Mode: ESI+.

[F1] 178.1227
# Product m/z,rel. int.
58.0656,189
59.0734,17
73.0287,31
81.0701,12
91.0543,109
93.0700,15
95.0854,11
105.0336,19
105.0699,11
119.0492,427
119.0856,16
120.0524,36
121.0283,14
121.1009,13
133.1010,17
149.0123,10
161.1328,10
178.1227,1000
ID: Ion formula C11H16NO+; adduct and structure open. RT = 3.1 min.
Ranked candidates for C11H16NO [M]+: (3-formylphenyl)methyl-trimethylazanium, C[N+](C)(C)Cc1cccc(C=O)c1: 0.34; (2-formylphenyl)methyl-trimethylazanium, C[N+](C)(C)Cc1ccccc1C=O: 0.27; trimethyl(phenacyl)azanium, C[N+](C)(C)CC(=O)c1ccccc1: 0.16; (4-formylphenyl)methyl-trimethylazanium, C[N+](C)(C)Cc1ccc(C=O)cc1: 0.04; none of these: 0.19

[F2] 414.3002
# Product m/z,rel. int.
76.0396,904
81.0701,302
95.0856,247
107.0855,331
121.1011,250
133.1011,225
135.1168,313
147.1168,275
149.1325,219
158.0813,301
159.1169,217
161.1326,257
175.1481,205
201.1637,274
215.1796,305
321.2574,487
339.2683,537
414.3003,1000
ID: Ion formula C26H40NO3+; adduct and structure open. May be an in-source fragment. RT = 3.0 min

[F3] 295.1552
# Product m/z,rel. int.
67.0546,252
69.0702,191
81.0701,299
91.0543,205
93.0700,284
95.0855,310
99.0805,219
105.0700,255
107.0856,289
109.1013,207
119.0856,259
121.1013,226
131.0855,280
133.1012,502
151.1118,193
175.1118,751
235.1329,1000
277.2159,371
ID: Likely formula C16H22O5 ([M+H]+, ion C16H23O5+). RT = 3.1 min

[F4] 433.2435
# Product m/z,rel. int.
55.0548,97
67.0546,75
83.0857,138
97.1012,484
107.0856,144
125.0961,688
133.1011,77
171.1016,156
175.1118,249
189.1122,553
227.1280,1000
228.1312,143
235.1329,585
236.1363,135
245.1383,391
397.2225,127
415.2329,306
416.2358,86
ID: Tentative composition C21H37O9+. RT = 3.1 min

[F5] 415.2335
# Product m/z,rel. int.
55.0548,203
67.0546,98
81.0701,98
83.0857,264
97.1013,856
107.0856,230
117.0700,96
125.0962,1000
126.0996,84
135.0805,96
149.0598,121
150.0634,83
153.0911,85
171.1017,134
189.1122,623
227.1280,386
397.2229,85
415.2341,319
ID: Ion formula C21H35O8+; adduct and structure open. RT = 3.1 min

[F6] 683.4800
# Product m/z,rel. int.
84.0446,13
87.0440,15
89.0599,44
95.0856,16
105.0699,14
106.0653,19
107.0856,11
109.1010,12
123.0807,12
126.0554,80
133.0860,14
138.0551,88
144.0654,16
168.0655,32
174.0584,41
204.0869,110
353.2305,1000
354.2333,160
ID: No annotation. RT = 3.0 min

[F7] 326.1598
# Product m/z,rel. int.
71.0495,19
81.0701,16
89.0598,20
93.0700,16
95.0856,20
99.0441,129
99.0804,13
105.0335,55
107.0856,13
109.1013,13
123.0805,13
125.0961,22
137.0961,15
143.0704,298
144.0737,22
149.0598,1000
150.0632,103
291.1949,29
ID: Likely formula C16H20O6 ([M+NH4]+, ion C16H24NO6+). RT = 3.1 min.
Ranked candidates for C16H20O6 [M+NH4]+: CC(=O)CCC(=O)OCCOCCOC(=O)c1ccccc1 (in silico): 0.20; none of these: 0.80

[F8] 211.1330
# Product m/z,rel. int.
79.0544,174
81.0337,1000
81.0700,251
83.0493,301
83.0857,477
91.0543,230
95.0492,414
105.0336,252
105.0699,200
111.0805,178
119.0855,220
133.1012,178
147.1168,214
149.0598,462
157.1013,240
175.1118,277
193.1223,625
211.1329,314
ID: Ion formula C12H19O3+; adduct and structure open. May be an in-source fragment. RT = 3.1 min

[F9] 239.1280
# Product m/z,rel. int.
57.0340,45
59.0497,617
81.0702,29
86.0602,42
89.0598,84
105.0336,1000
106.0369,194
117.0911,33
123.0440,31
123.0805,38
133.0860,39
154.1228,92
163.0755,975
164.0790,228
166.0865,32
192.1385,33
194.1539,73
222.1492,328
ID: Likely formula C13H18O4 ([M+H]+, ion C13H19O4+). Class: Benzene and substituted derivatives. RT = 3.1 min.
Ranked candidates for C13H18O4 [M+H]+: 1-(2-hydroxypropoxy)propan-2-yl benzoate, CC(O)COCC(C)OC(=O)c1ccccc1: 0.10; none of these: 0.90

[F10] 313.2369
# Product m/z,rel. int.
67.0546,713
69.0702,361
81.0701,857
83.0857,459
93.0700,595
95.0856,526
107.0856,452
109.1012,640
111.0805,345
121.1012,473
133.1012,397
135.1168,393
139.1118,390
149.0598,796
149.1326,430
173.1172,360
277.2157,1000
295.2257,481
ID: Ion formula C18H33O4+; adduct and structure open. RT = 3.0 min

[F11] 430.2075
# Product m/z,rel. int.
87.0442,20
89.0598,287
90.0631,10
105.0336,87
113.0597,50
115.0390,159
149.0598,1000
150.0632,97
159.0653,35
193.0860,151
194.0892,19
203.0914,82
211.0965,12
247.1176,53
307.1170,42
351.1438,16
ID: Likely formula C20H28O9 ([M+NH4]+, ion C20H32NO9+). RT = 3.1 min.
Ranked candidates for C20H28O9 [M+NH4]+: O=C(CCCC(=O)OCCOCCOC(=O)c1ccccc1)OCCOCCO (in silico): 0.12; none of these: 0.88

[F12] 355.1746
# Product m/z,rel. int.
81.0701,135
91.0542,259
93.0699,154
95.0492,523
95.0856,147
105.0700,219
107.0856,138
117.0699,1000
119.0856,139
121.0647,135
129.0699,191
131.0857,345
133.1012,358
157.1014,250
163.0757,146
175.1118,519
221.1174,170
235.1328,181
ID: Likely formula C18H26O7 ([M+H]+, ion C18H27O7+). RT = 3.0 min

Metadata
Species: Homo sapiens
Mass spectrometer: Q Exactive
Study design: Untargeted metabolomics of samples from infants, covering stool, oral, arm skin swabs and colostrum collected over the first days to two weeks of life. The design allows comparison of body sites and of collection days, with solvent blanks and standard mixes as controls.
Run details: material: feces; extract: ethanol-water (9:1); time: day 4; method: C18 reverse phase, positive ESI, Q Exactive
